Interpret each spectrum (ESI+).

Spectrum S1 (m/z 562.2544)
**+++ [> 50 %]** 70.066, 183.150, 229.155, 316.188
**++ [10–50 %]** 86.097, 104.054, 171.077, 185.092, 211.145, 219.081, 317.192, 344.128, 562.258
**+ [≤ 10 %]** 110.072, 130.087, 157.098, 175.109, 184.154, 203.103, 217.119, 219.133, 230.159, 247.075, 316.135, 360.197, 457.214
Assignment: Likely formula C23H39N5O9S ([M+H]+, ion C23H40N5O9S+). Class: Polypeptides. It comes off at 3.2 min.
Annotated peaks: m/z 70.066 C4H8N+ | m/z 86.097 C5H12N+ | m/z 104.054 C4H10NS+ | m/z 130.087 C6H12NO2+ | m/z 171.077 C7H11N2O3+ | m/z 175.109 C7H15N2O3+ | m/z 183.150 C10H19N2O+ | m/z 185.092 C8H13N2O3+ | m/z 203.103 C8H15N2O4+ | m/z 211.145 C11H19N2O2+ | m/z 217.119 C9H17N2O4+ | m/z 219.081 C16H11O+ | m/z 229.155 C11H21N2O3+ | m/z 316.135 C9H22N3O9+ | m/z 344.128 C14H22N3O5S+ | m/z 360.197 C12H30N3O9+ | m/z 562.258 C23H40N5O9S+ precursor

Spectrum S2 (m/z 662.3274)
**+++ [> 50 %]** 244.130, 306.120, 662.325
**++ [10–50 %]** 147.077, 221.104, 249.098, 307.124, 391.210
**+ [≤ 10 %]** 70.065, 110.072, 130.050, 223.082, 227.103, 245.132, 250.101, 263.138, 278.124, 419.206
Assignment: Likely formula C29H43N9O9 ([M+H]+, ion C29H44N9O9+). Class: Polypeptides. It comes off at 2.4 min.
Annotated peaks: m/z 70.065 C4H8N+ | m/z 130.050 C5H8NO3+ | m/z 147.077 C5H11N2O3+ | m/z 221.104 C10H13N4O2+ | m/z 223.082 C9H11N4O3+ | m/z 244.130 C10H18N3O4+ | m/z 249.098 C11H13N4O3+ | m/z 263.138 C14H19N2O3+ | m/z 391.210 C18H27N6O4+ | m/z 662.325 C29H44N9O9+ precursor
Chance of each structure for C29H43N9O9 [M+H]+: CC(C)CC(NC(=O)CNC(=O)C(Cc1cnc[nH]1)NC(=O)C1CCC(=O)N1)C(=O)N1CCCC1C(=O)NC(CCC(N)=O)C(=O)O (in silico) (12%) | CCC(C)C(NC(=O)CNC(=O)C(Cc1cnc[nH]1)NC(=O)C1CCC(=O)N1)C(=O)N1CCCC1C(=O)NC(CCC(N)=O)C(=O)O (in silico) (9%) | other (79%)

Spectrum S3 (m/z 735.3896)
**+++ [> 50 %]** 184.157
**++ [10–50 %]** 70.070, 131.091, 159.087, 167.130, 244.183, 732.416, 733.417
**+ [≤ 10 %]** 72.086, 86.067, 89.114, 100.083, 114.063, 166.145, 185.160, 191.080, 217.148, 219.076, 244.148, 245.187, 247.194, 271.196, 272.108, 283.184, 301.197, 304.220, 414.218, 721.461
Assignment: Formula only (level 4): C40H47FN10O3, [M+H]+. It comes off at 4.2 min.
Annotated peaks: m/z 159.087 C5H11N4O2+ | m/z 244.183 C12H23FN3O+ | m/z 245.187 C12H25N2O3+

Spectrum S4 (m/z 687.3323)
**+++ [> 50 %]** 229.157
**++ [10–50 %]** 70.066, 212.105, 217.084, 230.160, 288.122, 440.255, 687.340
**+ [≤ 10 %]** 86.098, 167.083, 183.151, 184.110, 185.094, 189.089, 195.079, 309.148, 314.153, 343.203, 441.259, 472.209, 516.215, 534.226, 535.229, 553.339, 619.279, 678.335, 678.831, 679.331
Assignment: Best formula C35H40F2N10O3 as [M+H]+; not identified further. It comes off at 5.7 min.
Annotated peaks: m/z 70.066 C4H8N+ | m/z 167.083 C5H12FN2O3+ | m/z 212.105 C7H11FN7+ | m/z 229.157 C9H18FN6+ | m/z 288.122 C9H15FN7O3+ | m/z 440.255 C26H30N7+ | m/z 534.226 C30H28N7O3+ | m/z 687.340 C35H41F2N10O3+ precursor

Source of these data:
Species: Burkholderia
MS platform: impact
Preparation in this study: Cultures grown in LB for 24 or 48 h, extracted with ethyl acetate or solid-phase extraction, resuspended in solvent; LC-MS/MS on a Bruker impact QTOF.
Time: 48 h
Medium: LB
Extract: solid-phase extraction
Title: Burkholderia trimethoprim LB
